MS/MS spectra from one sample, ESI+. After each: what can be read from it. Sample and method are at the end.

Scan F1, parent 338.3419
**large, >10%** 338.3419 [C22H44NO+ precursor],321.3153 [C22H41O+ (loss of NH3)],303.3051 [C22H39+ (loss of H2O + NH3)],97.1014 [C7H13+],83.0857 [C6H11+],111.1170 [C8H15+],135.1169 [C10H15+],95.0857 [C7H11+],69.0701 [C5H9+],81.0700 [C6H9+],71.0858 [C5H11+],114.0916 [C6H12NO+],109.1013 [C8H13+],57.0703 [C4H9+]
-> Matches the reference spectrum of FA 22:1 amide: C22H43NO, ion [M+H]+.

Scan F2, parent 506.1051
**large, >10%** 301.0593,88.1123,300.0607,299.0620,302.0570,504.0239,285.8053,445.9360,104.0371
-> Not annotated.

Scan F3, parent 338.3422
**large, >10%** 338.3419 [C22H44NO+ precursor],321.3154 [C22H41O+ (loss of NH3)],303.3046 [C22H39+ (loss of H2O + NH3)],97.1013 [C7H13+],83.0857 [C6H11+],95.0857 [C7H11+],111.1170 [C8H15+],135.1169 [C10H15+],69.0701 [C5H9+],149.1324 [C11H17+ (loss of C11H27NO)],114.0916 [C6H12NO+],57.0703 [C4H9+],81.0700 [C6H9+]
**small, <10%** 121.1010 [C9H13+]
-> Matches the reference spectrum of FA 22:1 amide: C22H43NO, ion [M+H]+.

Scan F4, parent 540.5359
**large, >10%** 540.5352 [C34H70NO3+ precursor],256.2629 [C16H34NO+],311.2941 [C20H39O2+]
**small, <10%** 284.2953 [C18H38NO+],283.2629 [C18H35O2+],497.8549,143.0823,468.3708,218.7523,75.0845,63.8919
-> The ion is C34H70NO3+.

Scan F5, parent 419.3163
**large, >10%** 71.0857 [C5H11+],149.0235 [C8H5O3+],85.1013 [C6H13+],57.0703 [C4H9+]
**small, <10%** 333.8143
-> Level 4: C26H42O4 | [M+H]+.

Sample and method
Sample origin: Homo sapiens
Mass spectrometer: Thermo Q Exactive Orbitrap
Extract: butanol-methanol (1:1)
Method: positive polarity, reversed-phase C18
Material: LNCaP AI cells
Sample: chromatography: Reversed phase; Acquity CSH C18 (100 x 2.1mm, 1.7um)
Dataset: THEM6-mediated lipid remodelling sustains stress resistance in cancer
